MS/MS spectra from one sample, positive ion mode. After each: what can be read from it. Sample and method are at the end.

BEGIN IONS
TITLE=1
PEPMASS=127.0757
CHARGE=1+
53.0397 4
53.9426 4
55.0552 10 C4H7+
57.0345 18 C3H5O+
57.0709 25 C4H9+
67.0552 70 C5H7+
69.0341 5 C4H5O+
69.0707 22 C5H9+
71.0500 20 C4H7O+
79.0551 24 C6H7+
81.0343 21 C5H5O+
81.0707 100 C6H9+
83.0501 5 C5H7O+
85.0656 42 C5H9O+
95.0863 81
99.0813 9 C6H11O+
109.0291 24
109.0653 44 C7H9O+
109.1017 58
127.0758 34 precursor
END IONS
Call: Likely formula C7H10O2 ([M+H]+, ion C7H11O2+). Estimated probability 0.87. Elutes at 16.3 min.

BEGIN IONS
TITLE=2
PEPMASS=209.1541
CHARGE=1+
81.0707 26 C6H9+
83.0861 12 C6H11+
95.0494 11 C6H7O+
95.0862 27 C7H11+
107.0862 21 C8H11+
109.1018 12 C8H13+
121.1017 29 C9H13+
123.0813 12 C8H11O+
135.0809 10 C9H11O+
135.1170 13 C10H15+
139.0395 25
145.1011 22 C11H13+
149.0604 12
149.0960 47 C10H13O+
149.1328 22 C11H17+
153.0918 10 C9H13O2+
163.1120 11 C11H15O+
167.0701 12
177.0546 25
191.1077 30
191.1436 12 C13H19O+
209.1542 100 precursor
END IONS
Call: The ion is C13H21O2+. Estimated probability 1.00. Elutes at 16.3 min.

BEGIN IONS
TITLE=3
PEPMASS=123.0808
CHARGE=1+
57.0709 2 C4H9+
67.0552 18 C5H7+
79.0185 3 C5H3O+
79.0550 30 C6H7+
81.0707 44 C6H9+
95.0497 22 C6H7O+
95.0862 12 C7H11+
105.0340 8
123.0810 100 precursor
END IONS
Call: Likely formula C8H10O ([M+H]+, ion C8H11O+). Estimated probability 0.99. Elutes at 16.3 min.
Possible structures for C8H10O [M+H]+ (probability): 4-Ethylphenol, CCc1ccc(O)cc1 (7%); 1-Phenylethanol, CC(O)c1ccccc1 (7%); 2-Ethylphenol, CCc1ccccc1O (4%); 2-Methylbenzyl alcohol, Cc1ccccc1CO (3%); none of these (79%)

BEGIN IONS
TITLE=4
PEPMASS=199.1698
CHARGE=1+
55.0553 25 C4H7+
57.0710 26 C4H9+
67.0552 11 C5H7+
69.0708 100 C5H9+
81.0709 27 C6H9+
83.0863 50 C6H11+
85.0658 16 C5H9O+
93.0707 18 C7H9+
95.0860 32 C7H11+
97.1022 26 C7H13+
107.0864 18 C8H11+
111.0815 11 C7H11O+
111.1174 41 C8H15+
121.1019 27 C9H13+
123.0451 21
123.0810 34
123.1176 22 C9H15+
125.0969 17 C8H13O+
135.1172 10 C10H15+
140.0473 81
155.0710 19
199.1706 17 precursor
END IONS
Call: Likely formula C12H22O2 ([M+H]+, ion C12H23O2+). Estimated probability 0.92. Elutes at 16.3 min.
Possible structures for C12H22O2 [M+H]+ (probability): 5-Dodecanolide, CCCCCCCC1CCCC(=O)O1 (6%); oct-7-enyl 2-methylpropanoate, C=CCCCCCCOC(=O)C(C)C (4%); none of these (90%)

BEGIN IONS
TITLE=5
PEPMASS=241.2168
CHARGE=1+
55.0552 29 C4H7+
57.0708 70 C4H9+
67.0550 33 C5H7+
69.0708 90 C5H9+
71.0863 39 C5H11+
79.0551 30 C6H7+
81.0708 69 C6H9+
83.0863 59 C6H11+
85.1018 30 C6H13+
93.0705 49 C7H9+
95.0862 100 C7H11+
97.0656 39 C6H9O+
97.1019 50 C7H13+
107.0862 59 C8H11+
109.1017 69 C8H13+
111.0811 42 C7H11O+
113.0602 44
121.1018 80 C9H13+
123.1171 28 C9H15+
135.1172 50
149.1330 31
223.1690 23
END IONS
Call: Level 3: related to FA 18:1, with -C3H6 (-42.0470 Da). Likely C15H28O2, observed as [M+H]+. Most simply C3H6 fewer (shorter chain), position undetermined. The link is tentative. Elutes at 16.3 min.

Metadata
Source: Mus musculus
Instrument: Q-Exactive
Preparation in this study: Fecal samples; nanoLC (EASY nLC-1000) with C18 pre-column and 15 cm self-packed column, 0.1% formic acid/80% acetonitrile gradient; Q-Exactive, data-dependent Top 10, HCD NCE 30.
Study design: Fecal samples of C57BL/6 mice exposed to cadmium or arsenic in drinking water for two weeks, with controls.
Method: nanoLC Q-Exactive positive DDA
Material: feces
Strain: C57BL/6
Time: 2 weeks exposure
Medium: drinking water
Dataset: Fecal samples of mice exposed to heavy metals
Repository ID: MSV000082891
